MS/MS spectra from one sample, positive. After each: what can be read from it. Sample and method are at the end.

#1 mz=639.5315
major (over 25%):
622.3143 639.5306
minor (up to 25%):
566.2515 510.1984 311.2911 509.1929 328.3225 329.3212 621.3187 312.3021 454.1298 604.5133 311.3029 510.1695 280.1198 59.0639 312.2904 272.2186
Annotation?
Unknown. RT = 5.3 min

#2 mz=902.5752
major (over 25%):
625.5185 902.5751 [C47H85NO13P+ (precursor)]
minor (up to 25%):
885.5515 [C47H82O13P+ (loss of NH3)] 603.5338 [C39H71O4+] 339.2896 [C21H39O3+]
Which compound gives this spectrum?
Likely formula C47H81O13P ([M+NH4]+, ion C47H85NO13P+). Class: Glycerophospholipids. RT = 5.5 min

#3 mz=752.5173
major (over 25%):
752.5206 [C40H76NNaO8P+ (precursor)]
minor (up to 25%):
693.4460 [C37H67NaO8P+ (loss of C3H9N)] 569.4537 547.4727 146.9811 [C2H5NaO4P+] 184.0725 694.5321 750.1176
Which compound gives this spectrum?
Likely formula C40H76NO8P ([M+Na]+, ion C40H76NNaO8P+). RT = 5.5 min

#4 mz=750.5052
major (over 25%):
750.5085 [C40H74NNaO8P+ (precursor)]
minor (up to 25%):
691.4307 [C37H65NaO8P+ (loss of C3H9N)] 567.4379 545.4568 692.5240 184.0714 146.9801
Annotation?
Likely formula C40H74NO8P ([M+Na]+, ion C40H74NNaO8P+). Class: Glycerophospholipids. RT = 5.3 min

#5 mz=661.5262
major (over 25%):
661.5273 [C36H74N2O6P+ (precursor)] 184.0732 [C5H15NO4P+]
minor (up to 25%):
643.5093 124.9996
Best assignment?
Likely formula C36H73N2O6P ([M+H]+, ion C36H74N2O6P+). Class: Sphingolipids. RT = 4.7 min

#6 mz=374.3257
major (over 25%):
357.3000 [C21H41O4+ (loss of NH3)] 339.2892 [C21H39O3+ (loss of H2O + NH3)] 265.2519 [C18H33O+] 374.3257 [C21H44NO4+ (precursor)] 247.2426 [C18H31+]
minor (up to 25%):
283.2613 [C18H35O2+ (loss of C3H9NO2)] 121.1017 [C9H13+] 135.1177 [C10H15+] 149.1319 [C11H17+] 95.0858 109.1010 81.0714 83.0871 69.0715 163.1473 97.1005 123.1167
Which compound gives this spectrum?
Lipid MG 18:1 (C21H40O4, [M+NH4]+); chains and positions are not fixed. RT = 3.0 min

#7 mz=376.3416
major (over 25%):
341.3038 [C21H41O3+ (loss of H2O + NH3)] 359.3151 [C21H43O4+ (loss of NH3)]
minor (up to 25%):
267.2699 [C18H35O+] 285.2769 [C18H37O2+ (loss of C3H9NO2)] 95.0851 109.1042 71.0873 123.1157 57.0720 97.1015 85.1011 81.0737
What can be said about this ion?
Likely formula C21H42O4 ([M+NH4]+, ion C21H46NO4+). Class: Glycerolipids. RT = 3.6 min

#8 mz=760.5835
major (over 25%):
184.0719 [C9H12O4+•] 619.5314 [C39H71O5+] 702.5063 [C38H73NO8P+ (loss of C4H10)] 601.5228 742.5168
minor (up to 25%):
742.5700 [C42H81NO7P+ (loss of H2O)] 742.5457 [C42H79O8P+•] 575.5139 [C34H72O4P+] 339.2932 758.1686 575.4894 140.1141
Best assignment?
Lipid: PC 34:1 (C42H82NO8P, [M+H]+). Only the total of carbons and double bonds is known. RT = 4.9 min

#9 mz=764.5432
major (over 25%):
339.2906 [C21H39O3+] 311.2579 [C19H35O3+] 764.5436 [C40H79NO10P+ (precursor)] 747.5202 [C40H76O10P+ (loss of NH3)]
minor (up to 25%):
729.5052 [C40H74O9P+ (loss of H2O + NH3)] 313.2751 [C19H37O3+] 575.5040 [C37H67O4+] 623.5043 711.5037 184.0725 549.4924
Which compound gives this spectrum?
Tentative composition C40H79NO10P+. RT = 5.1 min

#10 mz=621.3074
major (over 25%):
621.3106 [C33H51O7P2+ (precursor)] 509.1859 [C25H35O7P2+]
minor (up to 25%):
565.2484 [C29H43O7P2+ (loss of C4H8)] 453.1230 [C21H27O7P2+] 335.1774 223.0519 [C11H12O3P+] 279.1147 [C15H20O3P+] 271.2057 [C19H27O+] 433.1566 [C19H31O7P2+] 397.0619 [C17H19O7P2+] 215.1428 [C15H19O+] 297.1261 241.0630 243.1733 241.1933
What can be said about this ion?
Likely formula C33H50O7P2 ([M+H]+, ion C33H51O7P2+). Class: Benzene and substituted derivatives. RT = 4.8 min.
Ranked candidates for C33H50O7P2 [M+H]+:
CC(C)(C)c1ccc(OP2OCC3(CO2)COP(=O)(Oc2ccc(C(C)(C)C)cc2C(C)(C)C)OC3)c(C(C)(C)C)c1: 0.30
CC(C)(C)c1ccc(OP2(=O)OCC3(CO2)COP(=O)(c2ccc(C(C)(C)C)cc2C(C)(C)C)OC3)c(C(C)(C)C)c1 (in silico): 0.04
something else: 0.66

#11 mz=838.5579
major (over 25%):
339.2890 [C21H39O3+] 385.2732 838.5611 [C46H81NO10P+ (precursor)] 821.5322 [C46H78O10P+ (loss of NH3)] 803.5200 [C46H76O9P+ (loss of H2O + NH3)]
minor (up to 25%):
785.5111 [C46H74O8P+ (loss of 2 H2O + NH3)] 649.5161
Identity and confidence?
Tentative composition C46H81NO10P+. RT = 5.2 min

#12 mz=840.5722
major (over 25%):
339.2897 [C21H39O3+] 387.2896 [C25H39O3+] 840.5742 [C46H83NO10P+ (precursor)] 823.5495 [C46H80O10P+ (loss of NH3)]
minor (up to 25%):
805.5364 [C46H78O9P+ (loss of H2O + NH3)] 363.2888 [C23H39O3+] 651.5348 787.5307 365.3045
Which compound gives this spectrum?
Likely formula C46H79O10P ([M+NH4]+, ion C46H83NO10P+). RT = 5.6 min

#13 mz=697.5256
major (over 25%):
697.5242 [C37H75N2NaO6P+ (precursor)] 638.4511 [C34H66NNaO6P+ (loss of C3H9N)]
minor (up to 25%):
514.4592 695.3044 146.9815
Best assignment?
Lipid SM 32:1;O2 (C37H75N2O6P, [M+Na]+); chains and positions are not fixed. RT = 5.1 min

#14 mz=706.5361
major (over 25%):
184.0732 [C5H15NO4P+] 185.0760 186.0776
minor (up to 25%):
688.5718 187.0802 704.3212 125.0005
Identity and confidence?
phosphatidylcholine; PC 30:0; C38H76NO8P; [M+H]+. RT = 5.8 min

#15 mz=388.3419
major (over 25%):
371.3149 [C22H43O4+ (loss of NH3)] 129.0539 [C6H9O3+]
minor (up to 25%):
259.1905 [C14H27O4+] 111.0449 [C6H7O2+] 147.0629 241.1783 388.3373 [C22H46NO4+ (precursor)] 101.0594 [C5H9O2+] 371.2323
Annotation?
The ion is C22H46NO4+. Class: Fatty Acyls. RT = 3.4 min

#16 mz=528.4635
major (over 25%):
493.4264 [C31H57O4+ (loss of H2O + NH3)] 528.4639 [C31H62NO5+ (precursor)] 339.2902 [C21H39O3+] 257.2105 [C15H29O3+]
minor (up to 25%):
311.2560 [C19H35O3+] 229.1802 [C13H25O3+] 285.2433 [C17H33O3+] 511.4404 283.2249 [C17H31O3+] 313.2805 255.1965 511.4615 237.2218
Best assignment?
Lipid: DG 28:1 (C31H58O5, [M+NH4]+). RT = 6.2 min

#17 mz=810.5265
major (over 25%):
311.2571 [C19H35O3+] 385.2737 793.5042 [C44H74O10P+ (loss of NH3)]
minor (up to 25%):
775.4893 [C44H72O9P+ (loss of H2O + NH3)] 757.4875 621.4833 184.0701 625.5143 794.5406
Identity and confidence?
Likely formula C44H73O10P ([M+NH4]+, ion C44H77NO10P+). Class: Glycerophospholipids. RT = 4.6 min

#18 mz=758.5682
major (over 25%):
758.5667 [C42H81NO8P+ (precursor)] 184.0727 [C5H15NO4P+]
minor (up to 25%):
756.1492 125.0000 [C2H6O4P+] 184.9618 184.8563 185.1678 86.0980 520.3386 185.0665 575.5031 522.3533 166.0627 494.3214 496.3376
Best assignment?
PC 34:2, C42H80NO8P, [M+H]+; phosphatidylcholine by its class-specific fragments. RT = 6.3 min

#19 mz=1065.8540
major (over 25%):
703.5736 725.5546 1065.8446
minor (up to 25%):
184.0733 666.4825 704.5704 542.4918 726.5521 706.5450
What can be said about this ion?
No annotation. RT = 5.9 min

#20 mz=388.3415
major (over 25%):
371.3147 [C22H43O4+ (loss of NH3)] 129.0539 [C6H9O3+]
minor (up to 25%):
259.1896 [C14H27O4+] 241.1776 111.0439 [C6H7O2+] 147.0659 [C6H11O4+] 370.3532 101.0580 71.0854 371.2364 83.0510
Which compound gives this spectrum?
The ion is C22H46NO4+. Class: Fatty Acyls. RT = 4.2 min

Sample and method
Species: Homo sapiens
Sample: treatment: BSA-oleic acid; genotype: TM6SF2 E167K overexpression; dose: 200 uM; method: positive mode QTOF; time: 24 hours; material: cells; strain: HuH-7_Lok; medium: delipidated serum DMEM
Data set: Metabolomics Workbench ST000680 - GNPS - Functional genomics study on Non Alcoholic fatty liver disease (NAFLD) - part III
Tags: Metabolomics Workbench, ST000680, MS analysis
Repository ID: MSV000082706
